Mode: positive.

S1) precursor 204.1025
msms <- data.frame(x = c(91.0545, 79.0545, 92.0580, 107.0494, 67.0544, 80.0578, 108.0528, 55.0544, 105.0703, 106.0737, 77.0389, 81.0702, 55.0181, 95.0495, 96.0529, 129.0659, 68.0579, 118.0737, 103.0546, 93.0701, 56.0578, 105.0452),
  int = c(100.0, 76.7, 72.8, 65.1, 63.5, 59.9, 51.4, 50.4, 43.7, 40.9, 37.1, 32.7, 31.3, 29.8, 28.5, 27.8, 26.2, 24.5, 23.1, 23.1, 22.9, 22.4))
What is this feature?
Ion formula C12H14NO2+; adduct and structure open. Collision energy 80.
Peak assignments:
  55.0181 C3H3O+ (C9H11NO lost)
  55.0544 C4H7+ (C8H7NO2 lost)
  67.0544 C5H7+ (C7H7NO2 lost)
  77.0389 C6H5+ (C6H9NO2 lost)
  79.0545 C6H7+ (C6H7NO2 lost)
  81.0702 C6H9+ (C6H5NO2 lost)
  91.0545 C7H7+ (C5H7NO2 lost)
  93.0701 C7H9+ (C5H5NO2 lost)
  95.0495 C6H7O+ (C6H7NO lost)
  103.0546 C8H7+ (C4H7NO2 lost)
  105.0703 C8H9+ (C4H5NO2 lost)
  107.0494 C7H7O+ (C5H7NO lost)

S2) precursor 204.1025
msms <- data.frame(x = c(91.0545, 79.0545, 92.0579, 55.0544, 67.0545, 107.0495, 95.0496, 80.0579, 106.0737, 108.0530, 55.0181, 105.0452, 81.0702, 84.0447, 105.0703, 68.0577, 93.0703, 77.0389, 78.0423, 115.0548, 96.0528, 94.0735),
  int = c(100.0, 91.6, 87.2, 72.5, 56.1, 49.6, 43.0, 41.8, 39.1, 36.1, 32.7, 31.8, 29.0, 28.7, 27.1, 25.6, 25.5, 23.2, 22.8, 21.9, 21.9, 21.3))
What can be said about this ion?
Ion formula C12H14NO2+; adduct and structure open. Collision energy 80.
Peak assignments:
  55.0181 C3H3O+ (C9H11NO lost)
  55.0544 C4H7+ (C8H7NO2 lost)
  67.0545 C5H7+ (C7H7NO2 lost)
  77.0389 C6H5+ (C6H9NO2 lost)
  79.0545 C6H7+ (C6H7NO2 lost)
  81.0702 C6H9+ (C6H5NO2 lost)
  84.0447 C4H6NO+ (C8H8O lost)
  91.0545 C7H7+ (C5H7NO2 lost)
  93.0703 C7H9+ (C5H5NO2 lost)
  95.0496 C6H7O+ (C6H7NO lost)
  105.0703 C8H9+ (C4H5NO2 lost)
  107.0495 C7H7O+ (C5H7NO lost)
  115.0548 C9H7+ (C3H7NO2 lost)

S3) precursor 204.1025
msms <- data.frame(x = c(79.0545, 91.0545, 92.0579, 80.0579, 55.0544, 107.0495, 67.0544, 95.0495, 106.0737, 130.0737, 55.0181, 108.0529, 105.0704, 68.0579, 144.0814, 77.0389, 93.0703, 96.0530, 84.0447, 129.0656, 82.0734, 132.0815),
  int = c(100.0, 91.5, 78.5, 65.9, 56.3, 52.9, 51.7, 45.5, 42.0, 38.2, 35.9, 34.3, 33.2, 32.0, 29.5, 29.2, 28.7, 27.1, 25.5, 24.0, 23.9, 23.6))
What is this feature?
Ion formula C12H14NO2+; adduct and structure open. Collision energy 80.
Peak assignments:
  55.0181 C3H3O+ (C9H11NO lost)
  55.0544 C4H7+ (C8H7NO2 lost)
  67.0544 C5H7+ (C7H7NO2 lost)
  77.0389 C6H5+ (C6H9NO2 lost)
  79.0545 C6H7+ (C6H7NO2 lost)
  84.0447 C4H6NO+ (C8H8O lost)
  91.0545 C7H7+ (C5H7NO2 lost)
  93.0703 C7H9+ (C5H5NO2 lost)
  95.0495 C6H7O+ (C6H7NO lost)
  105.0704 C8H9+ (C4H5NO2 lost)
  107.0495 C7H7O+ (C5H7NO lost)
  132.0815 C9H10N+ (C3H4O2 lost)
  144.0814 C10H10N+ (C2H4O2 lost)

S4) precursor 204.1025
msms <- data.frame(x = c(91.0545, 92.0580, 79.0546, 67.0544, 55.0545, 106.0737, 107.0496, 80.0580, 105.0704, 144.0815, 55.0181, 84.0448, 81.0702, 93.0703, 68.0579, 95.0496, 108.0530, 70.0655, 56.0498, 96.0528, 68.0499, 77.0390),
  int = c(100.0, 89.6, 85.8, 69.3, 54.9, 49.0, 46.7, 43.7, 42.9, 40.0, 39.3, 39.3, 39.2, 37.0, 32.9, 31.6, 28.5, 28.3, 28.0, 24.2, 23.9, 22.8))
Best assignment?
Ion formula C12H14NO2+; adduct and structure open. Collision energy 80.
Peak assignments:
  55.0181 C3H3O+ (C9H11NO lost)
  55.0545 C4H7+ (C8H7NO2 lost)
  56.0498 C3H6N+ (C9H8O2 lost)
  67.0544 C5H7+ (C7H7NO2 lost)
  68.0499 C4H6N+ (C8H8O2 lost)
  70.0655 C4H8N+ (C8H6O2 lost)
  77.0390 C6H5+ (C6H9NO2 lost)
  79.0546 C6H7+ (C6H7NO2 lost)
  81.0702 C6H9+ (C6H5NO2 lost)
  84.0448 C4H6NO+ (C8H8O lost)
  91.0545 C7H7+ (C5H7NO2 lost)
  93.0703 C7H9+ (C5H5NO2 lost)
  95.0496 C6H7O+ (C6H7NO lost)
  105.0704 C8H9+ (C4H5NO2 lost)
  107.0496 C7H7O+ (C5H7NO lost)
  144.0815 C10H10N+ (C2H4O2 lost)

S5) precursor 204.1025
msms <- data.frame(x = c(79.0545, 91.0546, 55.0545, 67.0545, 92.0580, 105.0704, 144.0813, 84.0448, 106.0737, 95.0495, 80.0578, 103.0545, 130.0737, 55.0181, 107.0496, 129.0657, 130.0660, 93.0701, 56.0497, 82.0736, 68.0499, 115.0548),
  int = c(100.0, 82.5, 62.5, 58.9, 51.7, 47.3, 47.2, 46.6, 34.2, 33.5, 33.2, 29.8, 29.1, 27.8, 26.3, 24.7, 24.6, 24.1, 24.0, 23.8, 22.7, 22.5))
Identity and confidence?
Ion formula C12H14NO2+; adduct and structure open. Collision energy 80.
Peak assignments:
  55.0181 C3H3O+ (C9H11NO lost)
  55.0545 C4H7+ (C8H7NO2 lost)
  56.0497 C3H6N+ (C9H8O2 lost)
  67.0545 C5H7+ (C7H7NO2 lost)
  68.0499 C4H6N+ (C8H8O2 lost)
  79.0545 C6H7+ (C6H7NO2 lost)
  84.0448 C4H6NO+ (C8H8O lost)
  91.0546 C7H7+ (C5H7NO2 lost)
  93.0701 C7H9+ (C5H5NO2 lost)
  95.0495 C6H7O+ (C6H7NO lost)
  103.0545 C8H7+ (C4H7NO2 lost)
  105.0704 C8H9+ (C4H5NO2 lost)
  107.0496 C7H7O+ (C5H7NO lost)
  115.0548 C9H7+ (C3H7NO2 lost)
  130.0660 C9H8N+ (C3H6O2 lost)
  144.0813 C10H10N+ (C2H4O2 lost)

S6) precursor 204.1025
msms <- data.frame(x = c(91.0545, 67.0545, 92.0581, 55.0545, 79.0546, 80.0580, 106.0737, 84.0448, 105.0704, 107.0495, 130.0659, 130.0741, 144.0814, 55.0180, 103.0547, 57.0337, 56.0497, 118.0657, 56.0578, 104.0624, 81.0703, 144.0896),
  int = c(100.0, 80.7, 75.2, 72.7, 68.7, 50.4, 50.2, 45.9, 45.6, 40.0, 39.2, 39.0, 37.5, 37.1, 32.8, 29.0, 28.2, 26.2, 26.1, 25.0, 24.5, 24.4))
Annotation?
Ion formula C12H14NO2+; adduct and structure open. Collision energy 80.
Peak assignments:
  55.0180 C3H3O+ (C9H11NO lost)
  55.0545 C4H7+ (C8H7NO2 lost)
  56.0497 C3H6N+ (C9H8O2 lost)
  57.0337 C3H5O+ (C9H9NO lost)
  67.0545 C5H7+ (C7H7NO2 lost)
  79.0546 C6H7+ (C6H7NO2 lost)
  81.0703 C6H9+ (C6H5NO2 lost)
  84.0448 C4H6NO+ (C8H8O lost)
  91.0545 C7H7+ (C5H7NO2 lost)
  103.0547 C8H7+ (C4H7NO2 lost)
  104.0624 C8H8+•
  105.0704 C8H9+ (C4H5NO2 lost)
  107.0495 C7H7O+ (C5H7NO lost)
  118.0657 C8H8N+ (C4H6O2 lost)
  130.0659 C9H8N+ (C3H6O2 lost)
  144.0814 C10H10N+ (C2H4O2 lost)

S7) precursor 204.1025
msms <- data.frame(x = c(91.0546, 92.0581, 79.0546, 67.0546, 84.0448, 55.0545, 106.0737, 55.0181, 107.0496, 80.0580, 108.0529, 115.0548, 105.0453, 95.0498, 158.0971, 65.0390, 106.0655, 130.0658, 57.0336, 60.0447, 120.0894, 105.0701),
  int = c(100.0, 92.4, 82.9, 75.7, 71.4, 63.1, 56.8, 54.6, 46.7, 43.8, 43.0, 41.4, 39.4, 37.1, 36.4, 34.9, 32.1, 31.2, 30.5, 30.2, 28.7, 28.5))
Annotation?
Ion formula C12H14NO2+; adduct and structure open. Collision energy 80.
Peak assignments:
  55.0181 C3H3O+ (C9H11NO lost)
  55.0545 C4H7+ (C8H7NO2 lost)
  57.0336 C3H5O+ (C9H9NO lost)
  60.0447 C2H6NO+ (C10H8O lost)
  65.0390 C5H5+ (C7H9NO2 lost)
  67.0546 C5H7+ (C7H7NO2 lost)
  79.0546 C6H7+ (C6H7NO2 lost)
  84.0448 C4H6NO+ (C8H8O lost)
  91.0546 C7H7+ (C5H7NO2 lost)
  95.0498 C6H7O+ (C6H7NO lost)
  105.0701 C8H9+ (C4H5NO2 lost)
  106.0655 C7H8N+ (C5H6O2 lost)
  107.0496 C7H7O+ (C5H7NO lost)
  115.0548 C9H7+ (C3H7NO2 lost)
  130.0658 C9H8N+ (C3H6O2 lost)
  158.0971 C11H12N+ (CH2O2 lost)

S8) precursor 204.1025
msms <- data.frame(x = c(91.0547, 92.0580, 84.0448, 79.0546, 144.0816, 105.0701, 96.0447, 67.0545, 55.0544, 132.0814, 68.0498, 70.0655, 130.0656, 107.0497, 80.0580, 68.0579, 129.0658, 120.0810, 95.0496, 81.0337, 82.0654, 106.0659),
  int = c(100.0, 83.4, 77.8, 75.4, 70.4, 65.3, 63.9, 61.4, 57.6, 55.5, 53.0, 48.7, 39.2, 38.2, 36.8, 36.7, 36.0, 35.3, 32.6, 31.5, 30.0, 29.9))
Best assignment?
Ion formula C12H14NO2+; adduct and structure open. Collision energy 80.
Peak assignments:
  55.0544 C4H7+ (C8H7NO2 lost)
  67.0545 C5H7+ (C7H7NO2 lost)
  68.0498 C4H6N+ (C8H8O2 lost)
  70.0655 C4H8N+ (C8H6O2 lost)
  79.0546 C6H7+ (C6H7NO2 lost)
  81.0337 C5H5O+ (C7H9NO lost)
  82.0654 C5H8N+ (C7H6O2 lost)
  84.0448 C4H6NO+ (C8H8O lost)
  91.0547 C7H7+ (C5H7NO2 lost)
  95.0496 C6H7O+ (C6H7NO lost)
  96.0447 C5H6NO+ (C7H8O lost)
  105.0701 C8H9+ (C4H5NO2 lost)
  106.0659 C7H8N+ (C5H6O2 lost)
  107.0497 C7H7O+ (C5H7NO lost)
  120.0810 C8H10N+ (C4H4O2 lost)
  130.0656 C9H8N+ (C3H6O2 lost)
  132.0814 C9H10N+ (C3H4O2 lost)
  144.0816 C10H10N+ (C2H4O2 lost)

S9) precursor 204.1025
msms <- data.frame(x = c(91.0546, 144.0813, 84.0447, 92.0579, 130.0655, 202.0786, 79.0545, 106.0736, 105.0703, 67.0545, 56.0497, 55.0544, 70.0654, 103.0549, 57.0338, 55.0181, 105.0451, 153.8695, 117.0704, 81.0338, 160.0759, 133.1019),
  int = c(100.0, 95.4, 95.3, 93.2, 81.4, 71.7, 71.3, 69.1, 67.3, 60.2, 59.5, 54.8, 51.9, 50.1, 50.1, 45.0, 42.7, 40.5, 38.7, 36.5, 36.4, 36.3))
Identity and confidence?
Ion formula C12H14NO2+; adduct and structure open. Collision energy 80.
Peak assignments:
  55.0181 C3H3O+ (C9H11NO lost)
  55.0544 C4H7+ (C8H7NO2 lost)
  56.0497 C3H6N+ (C9H8O2 lost)
  57.0338 C3H5O+ (C9H9NO lost)
  67.0545 C5H7+ (C7H7NO2 lost)
  70.0654 C4H8N+ (C8H6O2 lost)
  79.0545 C6H7+ (C6H7NO2 lost)
  81.0338 C5H5O+ (C7H9NO lost)
  84.0447 C4H6NO+ (C8H8O lost)
  91.0546 C7H7+ (C5H7NO2 lost)
  103.0549 C8H7+ (C4H7NO2 lost)
  105.0703 C8H9+ (C4H5NO2 lost)
  117.0704 C9H9+ (C3H5NO2 lost)
  130.0655 C9H8N+ (C3H6O2 lost)
  133.1019 C10H13+ (C2HNO2 lost)
  144.0813 C10H10N+ (C2H4O2 lost)
  160.0759 C10H10NO+ (C2H4O lost)

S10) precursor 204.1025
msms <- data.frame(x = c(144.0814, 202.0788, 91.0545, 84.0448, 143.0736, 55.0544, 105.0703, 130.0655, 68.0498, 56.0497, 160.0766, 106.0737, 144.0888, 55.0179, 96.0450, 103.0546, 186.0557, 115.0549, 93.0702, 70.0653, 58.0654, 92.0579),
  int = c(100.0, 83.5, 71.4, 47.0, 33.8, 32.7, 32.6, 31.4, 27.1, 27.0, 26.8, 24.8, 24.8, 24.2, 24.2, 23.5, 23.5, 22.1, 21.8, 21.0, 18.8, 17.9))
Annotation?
Ion formula C12H14NO2+; adduct and structure open. Collision energy 80.
Peak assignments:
  55.0179 C3H3O+ (C9H11NO lost)
  55.0544 C4H7+ (C8H7NO2 lost)
  56.0497 C3H6N+ (C9H8O2 lost)
  58.0654 C3H8N+ (C9H6O2 lost)
  68.0498 C4H6N+ (C8H8O2 lost)
  70.0653 C4H8N+ (C8H6O2 lost)
  84.0448 C4H6NO+ (C8H8O lost)
  91.0545 C7H7+ (C5H7NO2 lost)
  93.0702 C7H9+ (C5H5NO2 lost)
  96.0450 C5H6NO+ (C7H8O lost)
  103.0546 C8H7+ (C4H7NO2 lost)
  105.0703 C8H9+ (C4H5NO2 lost)
  115.0549 C9H7+ (C3H7NO2 lost)
  130.0655 C9H8N+ (C3H6O2 lost)
  143.0736 C10H9N+•
  144.0814 C10H10N+ (C2H4O2 lost)
  160.0766 C10H10NO+ (C2H4O lost)

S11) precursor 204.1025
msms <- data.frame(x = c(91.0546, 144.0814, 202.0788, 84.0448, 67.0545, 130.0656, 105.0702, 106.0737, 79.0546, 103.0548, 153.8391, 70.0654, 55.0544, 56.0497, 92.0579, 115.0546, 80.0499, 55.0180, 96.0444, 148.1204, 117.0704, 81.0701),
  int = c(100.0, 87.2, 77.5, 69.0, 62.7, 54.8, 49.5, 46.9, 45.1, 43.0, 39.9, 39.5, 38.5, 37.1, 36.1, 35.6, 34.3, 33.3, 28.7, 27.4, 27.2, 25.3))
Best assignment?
Ion formula C12H14NO2+; adduct and structure open. Collision energy 80.
Peak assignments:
  55.0180 C3H3O+ (C9H11NO lost)
  55.0544 C4H7+ (C8H7NO2 lost)
  56.0497 C3H6N+ (C9H8O2 lost)
  67.0545 C5H7+ (C7H7NO2 lost)
  70.0654 C4H8N+ (C8H6O2 lost)
  79.0546 C6H7+ (C6H7NO2 lost)
  80.0499 C5H6N+ (C7H8O2 lost)
  81.0701 C6H9+ (C6H5NO2 lost)
  84.0448 C4H6NO+ (C8H8O lost)
  91.0546 C7H7+ (C5H7NO2 lost)
  96.0444 C5H6NO+ (C7H8O lost)
  103.0548 C8H7+ (C4H7NO2 lost)
  105.0702 C8H9+ (C4H5NO2 lost)
  115.0546 C9H7+ (C3H7NO2 lost)
  117.0704 C9H9+ (C3H5NO2 lost)
  130.0656 C9H8N+ (C3H6O2 lost)
  144.0814 C10H10N+ (C2H4O2 lost)

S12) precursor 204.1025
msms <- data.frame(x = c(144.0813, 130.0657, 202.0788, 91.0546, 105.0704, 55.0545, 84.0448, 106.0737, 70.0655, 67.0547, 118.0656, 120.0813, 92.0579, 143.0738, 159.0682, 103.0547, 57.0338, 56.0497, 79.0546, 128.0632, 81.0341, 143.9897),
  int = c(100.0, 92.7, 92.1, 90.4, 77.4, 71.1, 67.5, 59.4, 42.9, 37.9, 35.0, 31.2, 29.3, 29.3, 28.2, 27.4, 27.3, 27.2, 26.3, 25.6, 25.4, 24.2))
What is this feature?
Ion formula C12H14NO2+; adduct and structure open. Collision energy 80.
Peak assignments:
  55.0545 C4H7+ (C8H7NO2 lost)
  56.0497 C3H6N+ (C9H8O2 lost)
  57.0338 C3H5O+ (C9H9NO lost)
  67.0547 C5H7+ (C7H7NO2 lost)
  70.0655 C4H8N+ (C8H6O2 lost)
  79.0546 C6H7+ (C6H7NO2 lost)
  81.0341 C5H5O+ (C7H9NO lost)
  84.0448 C4H6NO+ (C8H8O lost)
  91.0546 C7H7+ (C5H7NO2 lost)
  103.0547 C8H7+ (C4H7NO2 lost)
  105.0704 C8H9+ (C4H5NO2 lost)
  118.0656 C8H8N+ (C4H6O2 lost)
  120.0813 C8H10N+ (C4H4O2 lost)
  128.0632 C10H8+•
  130.0657 C9H8N+ (C3H6O2 lost)
  143.0738 C10H9N+•
  144.0813 C10H10N+ (C2H4O2 lost)
  159.0682 C10H9NO+•

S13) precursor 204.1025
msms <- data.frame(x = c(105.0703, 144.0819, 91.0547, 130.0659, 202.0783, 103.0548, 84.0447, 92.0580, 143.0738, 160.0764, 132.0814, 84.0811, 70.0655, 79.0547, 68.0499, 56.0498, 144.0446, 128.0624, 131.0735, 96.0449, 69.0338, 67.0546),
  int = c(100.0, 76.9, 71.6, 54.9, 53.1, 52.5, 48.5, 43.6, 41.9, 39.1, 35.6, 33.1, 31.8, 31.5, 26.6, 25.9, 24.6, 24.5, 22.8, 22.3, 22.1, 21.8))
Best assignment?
Ion formula C12H14NO2+; adduct and structure open. Collision energy 80.
Peak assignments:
  56.0498 C3H6N+ (C9H8O2 lost)
  67.0546 C5H7+ (C7H7NO2 lost)
  68.0499 C4H6N+ (C8H8O2 lost)
  69.0338 C4H5O+ (C8H9NO lost)
  70.0655 C4H8N+ (C8H6O2 lost)
  79.0547 C6H7+ (C6H7NO2 lost)
  84.0447 C4H6NO+ (C8H8O lost)
  84.0811 C5H10N+ (C7H4O2 lost)
  91.0547 C7H7+ (C5H7NO2 lost)
  96.0449 C5H6NO+ (C7H8O lost)
  103.0548 C8H7+ (C4H7NO2 lost)
  105.0703 C8H9+ (C4H5NO2 lost)
  128.0624 C10H8+•
  130.0659 C9H8N+ (C3H6O2 lost)
  131.0735 C9H9N+•
  132.0814 C9H10N+ (C3H4O2 lost)
  143.0738 C10H9N+•
  144.0446 C9H6NO+ (C3H8O lost)
  144.0819 C10H10N+ (C2H4O2 lost)
  160.0764 C10H10NO+ (C2H4O lost)

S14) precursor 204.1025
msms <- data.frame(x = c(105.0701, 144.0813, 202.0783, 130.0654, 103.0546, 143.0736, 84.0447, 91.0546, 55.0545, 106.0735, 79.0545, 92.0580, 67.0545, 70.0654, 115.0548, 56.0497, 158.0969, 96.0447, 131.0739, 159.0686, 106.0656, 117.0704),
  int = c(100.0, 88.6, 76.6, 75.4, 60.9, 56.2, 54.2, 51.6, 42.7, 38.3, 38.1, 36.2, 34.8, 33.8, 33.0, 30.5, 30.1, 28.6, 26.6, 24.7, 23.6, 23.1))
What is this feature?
Ion formula C12H14NO2+; adduct and structure open. Collision energy 80.
Peak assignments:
  55.0545 C4H7+ (C8H7NO2 lost)
  56.0497 C3H6N+ (C9H8O2 lost)
  67.0545 C5H7+ (C7H7NO2 lost)
  70.0654 C4H8N+ (C8H6O2 lost)
  79.0545 C6H7+ (C6H7NO2 lost)
  84.0447 C4H6NO+ (C8H8O lost)
  91.0546 C7H7+ (C5H7NO2 lost)
  96.0447 C5H6NO+ (C7H8O lost)
  103.0546 C8H7+ (C4H7NO2 lost)
  105.0701 C8H9+ (C4H5NO2 lost)
  106.0656 C7H8N+ (C5H6O2 lost)
  115.0548 C9H7+ (C3H7NO2 lost)
  117.0704 C9H9+ (C3H5NO2 lost)
  130.0654 C9H8N+ (C3H6O2 lost)
  131.0739 C9H9N+•
  143.0736 C10H9N+•
  144.0813 C10H10N+ (C2H4O2 lost)
  158.0969 C11H12N+ (CH2O2 lost)
  159.0686 C10H9NO+•

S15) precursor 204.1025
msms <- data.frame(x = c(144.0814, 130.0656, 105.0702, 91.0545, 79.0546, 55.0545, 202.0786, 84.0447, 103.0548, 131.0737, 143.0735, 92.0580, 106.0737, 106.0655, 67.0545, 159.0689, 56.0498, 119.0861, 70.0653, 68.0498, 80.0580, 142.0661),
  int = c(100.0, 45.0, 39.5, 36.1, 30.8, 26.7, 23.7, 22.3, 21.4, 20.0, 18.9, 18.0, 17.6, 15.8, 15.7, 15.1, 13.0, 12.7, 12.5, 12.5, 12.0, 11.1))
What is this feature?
Ion formula C12H14NO2+; adduct and structure open. Collision energy 80.
Peak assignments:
  55.0545 C4H7+ (C8H7NO2 lost)
  56.0498 C3H6N+ (C9H8O2 lost)
  67.0545 C5H7+ (C7H7NO2 lost)
  68.0498 C4H6N+ (C8H8O2 lost)
  70.0653 C4H8N+ (C8H6O2 lost)
  79.0546 C6H7+ (C6H7NO2 lost)
  84.0447 C4H6NO+ (C8H8O lost)
  91.0545 C7H7+ (C5H7NO2 lost)
  103.0548 C8H7+ (C4H7NO2 lost)
  105.0702 C8H9+ (C4H5NO2 lost)
  106.0655 C7H8N+ (C5H6O2 lost)
  119.0861 C9H11+ (C3H3NO2 lost)
  130.0656 C9H8N+ (C3H6O2 lost)
  131.0737 C9H9N+•
  142.0661 C10H8N+ (C2H6O2 lost)
  143.0735 C10H9N+•
  144.0814 C10H10N+ (C2H4O2 lost)
  159.0689 C10H9NO+•

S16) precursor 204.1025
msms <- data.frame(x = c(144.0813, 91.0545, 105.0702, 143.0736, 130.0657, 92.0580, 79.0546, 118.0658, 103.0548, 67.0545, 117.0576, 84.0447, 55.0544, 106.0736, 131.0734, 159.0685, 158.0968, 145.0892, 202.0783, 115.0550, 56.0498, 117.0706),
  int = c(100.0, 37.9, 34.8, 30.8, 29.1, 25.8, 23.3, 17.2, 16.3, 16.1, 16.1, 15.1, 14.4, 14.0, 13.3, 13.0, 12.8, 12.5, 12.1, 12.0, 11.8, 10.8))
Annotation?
Ion formula C12H14NO2+; adduct and structure open. Collision energy 80.
Peak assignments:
  55.0544 C4H7+ (C8H7NO2 lost)
  56.0498 C3H6N+ (C9H8O2 lost)
  67.0545 C5H7+ (C7H7NO2 lost)
  79.0546 C6H7+ (C6H7NO2 lost)
  84.0447 C4H6NO+ (C8H8O lost)
  91.0545 C7H7+ (C5H7NO2 lost)
  103.0548 C8H7+ (C4H7NO2 lost)
  105.0702 C8H9+ (C4H5NO2 lost)
  115.0550 C9H7+ (C3H7NO2 lost)
  117.0576 C8H7N+•
  117.0706 C9H9+ (C3H5NO2 lost)
  118.0658 C8H8N+ (C4H6O2 lost)
  130.0657 C9H8N+ (C3H6O2 lost)
  131.0734 C9H9N+•
  143.0736 C10H9N+•
  144.0813 C10H10N+ (C2H4O2 lost)
  145.0892 C10H11N+•
  158.0968 C11H12N+ (CH2O2 lost)
  159.0685 C10H9NO+•

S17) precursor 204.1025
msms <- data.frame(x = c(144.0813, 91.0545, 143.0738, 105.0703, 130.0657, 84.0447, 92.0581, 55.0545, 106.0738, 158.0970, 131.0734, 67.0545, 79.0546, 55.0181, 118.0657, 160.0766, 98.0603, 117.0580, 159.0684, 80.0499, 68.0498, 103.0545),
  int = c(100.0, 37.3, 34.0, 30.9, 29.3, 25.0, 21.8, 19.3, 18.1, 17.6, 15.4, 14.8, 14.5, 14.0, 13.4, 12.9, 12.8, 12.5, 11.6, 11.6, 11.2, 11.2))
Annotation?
Ion formula C12H14NO2+; adduct and structure open. Collision energy 80.
Peak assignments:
  55.0181 C3H3O+ (C9H11NO lost)
  55.0545 C4H7+ (C8H7NO2 lost)
  67.0545 C5H7+ (C7H7NO2 lost)
  68.0498 C4H6N+ (C8H8O2 lost)
  79.0546 C6H7+ (C6H7NO2 lost)
  80.0499 C5H6N+ (C7H8O2 lost)
  84.0447 C4H6NO+ (C8H8O lost)
  91.0545 C7H7+ (C5H7NO2 lost)
  98.0603 C5H8NO+ (C7H6O lost)
  103.0545 C8H7+ (C4H7NO2 lost)
  105.0703 C8H9+ (C4H5NO2 lost)
  117.0580 C8H7N+•
  118.0657 C8H8N+ (C4H6O2 lost)
  130.0657 C9H8N+ (C3H6O2 lost)
  131.0734 C9H9N+•
  143.0738 C10H9N+•
  144.0813 C10H10N+ (C2H4O2 lost)
  158.0970 C11H12N+ (CH2O2 lost)
  159.0684 C10H9NO+•
  160.0766 C10H10NO+ (C2H4O lost)

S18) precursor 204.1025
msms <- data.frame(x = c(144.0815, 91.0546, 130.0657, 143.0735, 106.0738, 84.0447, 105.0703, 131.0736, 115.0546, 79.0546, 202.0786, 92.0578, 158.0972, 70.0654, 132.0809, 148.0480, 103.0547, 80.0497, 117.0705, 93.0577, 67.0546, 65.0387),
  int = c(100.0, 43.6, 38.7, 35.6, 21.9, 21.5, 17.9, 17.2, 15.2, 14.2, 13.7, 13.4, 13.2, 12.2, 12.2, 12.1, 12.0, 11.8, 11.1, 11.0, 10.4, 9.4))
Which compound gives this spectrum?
Ion formula C12H14NO2+; adduct and structure open. Collision energy 80.
Peak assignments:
  65.0387 C5H5+ (C7H9NO2 lost)
  67.0546 C5H7+ (C7H7NO2 lost)
  70.0654 C4H8N+ (C8H6O2 lost)
  79.0546 C6H7+ (C6H7NO2 lost)
  80.0497 C5H6N+ (C7H8O2 lost)
  84.0447 C4H6NO+ (C8H8O lost)
  91.0546 C7H7+ (C5H7NO2 lost)
  103.0547 C8H7+ (C4H7NO2 lost)
  105.0703 C8H9+ (C4H5NO2 lost)
  115.0546 C9H7+ (C3H7NO2 lost)
  117.0705 C9H9+ (C3H5NO2 lost)
  130.0657 C9H8N+ (C3H6O2 lost)
  131.0736 C9H9N+•
  132.0809 C9H10N+ (C3H4O2 lost)
  143.0735 C10H9N+•
  144.0815 C10H10N+ (C2H4O2 lost)
  158.0972 C11H12N+ (CH2O2 lost)

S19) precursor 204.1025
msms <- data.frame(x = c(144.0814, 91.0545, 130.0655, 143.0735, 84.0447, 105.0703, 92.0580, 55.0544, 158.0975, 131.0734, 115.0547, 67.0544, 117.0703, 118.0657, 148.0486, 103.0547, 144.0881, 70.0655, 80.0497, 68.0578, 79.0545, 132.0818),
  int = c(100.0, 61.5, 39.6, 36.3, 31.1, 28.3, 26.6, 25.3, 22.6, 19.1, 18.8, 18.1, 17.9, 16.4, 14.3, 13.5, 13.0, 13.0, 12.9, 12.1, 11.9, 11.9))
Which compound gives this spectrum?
Ion formula C12H14NO2+; adduct and structure open. Collision energy 80.
Peak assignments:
  55.0544 C4H7+ (C8H7NO2 lost)
  67.0544 C5H7+ (C7H7NO2 lost)
  70.0655 C4H8N+ (C8H6O2 lost)
  79.0545 C6H7+ (C6H7NO2 lost)
  80.0497 C5H6N+ (C7H8O2 lost)
  84.0447 C4H6NO+ (C8H8O lost)
  91.0545 C7H7+ (C5H7NO2 lost)
  103.0547 C8H7+ (C4H7NO2 lost)
  105.0703 C8H9+ (C4H5NO2 lost)
  115.0547 C9H7+ (C3H7NO2 lost)
  117.0703 C9H9+ (C3H5NO2 lost)
  118.0657 C8H8N+ (C4H6O2 lost)
  130.0655 C9H8N+ (C3H6O2 lost)
  131.0734 C9H9N+•
  132.0818 C9H10N+ (C3H4O2 lost)
  143.0735 C10H9N+•
  144.0814 C10H10N+ (C2H4O2 lost)
  158.0975 C11H12N+ (CH2O2 lost)

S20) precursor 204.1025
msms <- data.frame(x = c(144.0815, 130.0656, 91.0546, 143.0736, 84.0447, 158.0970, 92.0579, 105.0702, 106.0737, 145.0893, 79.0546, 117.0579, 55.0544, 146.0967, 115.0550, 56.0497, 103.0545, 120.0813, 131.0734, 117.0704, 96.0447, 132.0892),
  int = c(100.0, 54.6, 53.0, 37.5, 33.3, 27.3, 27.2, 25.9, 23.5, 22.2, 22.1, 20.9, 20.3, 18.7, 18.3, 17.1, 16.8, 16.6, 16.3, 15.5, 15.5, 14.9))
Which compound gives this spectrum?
Ion formula C12H14NO2+; adduct and structure open. Collision energy 80.
Peak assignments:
  55.0544 C4H7+ (C8H7NO2 lost)
  56.0497 C3H6N+ (C9H8O2 lost)
  79.0546 C6H7+ (C6H7NO2 lost)
  84.0447 C4H6NO+ (C8H8O lost)
  91.0546 C7H7+ (C5H7NO2 lost)
  96.0447 C5H6NO+ (C7H8O lost)
  103.0545 C8H7+ (C4H7NO2 lost)
  105.0702 C8H9+ (C4H5NO2 lost)
  115.0550 C9H7+ (C3H7NO2 lost)
  117.0579 C8H7N+•
  117.0704 C9H9+ (C3H5NO2 lost)
  120.0813 C8H10N+ (C4H4O2 lost)
  130.0656 C9H8N+ (C3H6O2 lost)
  131.0734 C9H9N+•
  143.0736 C10H9N+•
  144.0815 C10H10N+ (C2H4O2 lost)
  145.0893 C10H11N+•
  146.0967 C10H12N+ (C2H2O2 lost)
  158.0970 C11H12N+ (CH2O2 lost)

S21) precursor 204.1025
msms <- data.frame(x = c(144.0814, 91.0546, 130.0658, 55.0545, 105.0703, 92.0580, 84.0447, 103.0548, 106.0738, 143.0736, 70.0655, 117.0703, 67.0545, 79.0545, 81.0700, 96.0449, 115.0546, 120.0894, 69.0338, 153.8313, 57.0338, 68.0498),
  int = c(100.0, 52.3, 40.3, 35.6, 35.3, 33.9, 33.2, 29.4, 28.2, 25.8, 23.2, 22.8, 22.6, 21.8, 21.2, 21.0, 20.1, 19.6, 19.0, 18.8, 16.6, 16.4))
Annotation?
Ion formula C12H14NO2+; adduct and structure open. Collision energy 80.
Peak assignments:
  55.0545 C4H7+ (C8H7NO2 lost)
  57.0338 C3H5O+ (C9H9NO lost)
  67.0545 C5H7+ (C7H7NO2 lost)
  68.0498 C4H6N+ (C8H8O2 lost)
  69.0338 C4H5O+ (C8H9NO lost)
  70.0655 C4H8N+ (C8H6O2 lost)
  79.0545 C6H7+ (C6H7NO2 lost)
  81.0700 C6H9+ (C6H5NO2 lost)
  84.0447 C4H6NO+ (C8H8O lost)
  91.0546 C7H7+ (C5H7NO2 lost)
  96.0449 C5H6NO+ (C7H8O lost)
  103.0548 C8H7+ (C4H7NO2 lost)
  105.0703 C8H9+ (C4H5NO2 lost)
  115.0546 C9H7+ (C3H7NO2 lost)
  117.0703 C9H9+ (C3H5NO2 lost)
  130.0658 C9H8N+ (C3H6O2 lost)
  143.0736 C10H9N+•
  144.0814 C10H10N+ (C2H4O2 lost)

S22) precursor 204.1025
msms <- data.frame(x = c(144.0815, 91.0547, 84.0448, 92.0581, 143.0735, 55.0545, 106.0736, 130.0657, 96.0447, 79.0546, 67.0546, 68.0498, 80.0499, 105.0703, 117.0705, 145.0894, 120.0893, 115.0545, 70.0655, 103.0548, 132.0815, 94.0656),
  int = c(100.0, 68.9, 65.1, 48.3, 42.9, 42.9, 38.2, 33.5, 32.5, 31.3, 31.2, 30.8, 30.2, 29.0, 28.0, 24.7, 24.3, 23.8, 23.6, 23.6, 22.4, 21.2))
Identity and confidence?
Ion formula C12H14NO2+; adduct and structure open. Collision energy 80.
Peak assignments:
  55.0545 C4H7+ (C8H7NO2 lost)
  67.0546 C5H7+ (C7H7NO2 lost)
  68.0498 C4H6N+ (C8H8O2 lost)
  70.0655 C4H8N+ (C8H6O2 lost)
  79.0546 C6H7+ (C6H7NO2 lost)
  80.0499 C5H6N+ (C7H8O2 lost)
  84.0448 C4H6NO+ (C8H8O lost)
  91.0547 C7H7+ (C5H7NO2 lost)
  94.0656 C6H8N+ (C6H6O2 lost)
  96.0447 C5H6NO+ (C7H8O lost)
  103.0548 C8H7+ (C4H7NO2 lost)
  105.0703 C8H9+ (C4H5NO2 lost)
  115.0545 C9H7+ (C3H7NO2 lost)
  117.0705 C9H9+ (C3H5NO2 lost)
  130.0657 C9H8N+ (C3H6O2 lost)
  132.0815 C9H10N+ (C3H4O2 lost)
  143.0735 C10H9N+•
  144.0815 C10H10N+ (C2H4O2 lost)
  145.0894 C10H11N+•

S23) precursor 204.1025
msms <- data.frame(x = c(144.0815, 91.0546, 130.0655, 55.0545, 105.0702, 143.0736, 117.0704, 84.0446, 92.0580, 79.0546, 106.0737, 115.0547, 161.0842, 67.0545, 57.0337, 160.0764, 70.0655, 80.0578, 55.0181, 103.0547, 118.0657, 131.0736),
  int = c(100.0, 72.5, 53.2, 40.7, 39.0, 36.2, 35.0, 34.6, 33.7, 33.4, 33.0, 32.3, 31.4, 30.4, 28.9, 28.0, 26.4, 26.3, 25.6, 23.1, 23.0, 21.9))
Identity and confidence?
Ion formula C12H14NO2+; adduct and structure open. Collision energy 80.
Peak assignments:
  55.0181 C3H3O+ (C9H11NO lost)
  55.0545 C4H7+ (C8H7NO2 lost)
  57.0337 C3H5O+ (C9H9NO lost)
  67.0545 C5H7+ (C7H7NO2 lost)
  70.0655 C4H8N+ (C8H6O2 lost)
  79.0546 C6H7+ (C6H7NO2 lost)
  84.0446 C4H6NO+ (C8H8O lost)
  91.0546 C7H7+ (C5H7NO2 lost)
  103.0547 C8H7+ (C4H7NO2 lost)
  105.0702 C8H9+ (C4H5NO2 lost)
  115.0547 C9H7+ (C3H7NO2 lost)
  117.0704 C9H9+ (C3H5NO2 lost)
  118.0657 C8H8N+ (C4H6O2 lost)
  130.0655 C9H8N+ (C3H6O2 lost)
  131.0736 C9H9N+•
  143.0736 C10H9N+•
  144.0815 C10H10N+ (C2H4O2 lost)
  160.0764 C10H10NO+ (C2H4O lost)
  161.0842 C10H11NO+•

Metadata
Mass spectrometer: Thermo Orbitrap Exploris 480
Preparation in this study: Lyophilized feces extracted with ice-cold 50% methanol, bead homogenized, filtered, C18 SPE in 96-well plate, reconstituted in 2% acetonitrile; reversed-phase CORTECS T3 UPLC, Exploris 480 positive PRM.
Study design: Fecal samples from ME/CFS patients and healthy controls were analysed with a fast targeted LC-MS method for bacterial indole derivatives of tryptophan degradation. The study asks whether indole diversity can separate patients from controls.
This injection: clinical group: ME/CFS patient; extract: 50% methanol, C18 solid phase extraction; material: feces; condition: MECFS
Data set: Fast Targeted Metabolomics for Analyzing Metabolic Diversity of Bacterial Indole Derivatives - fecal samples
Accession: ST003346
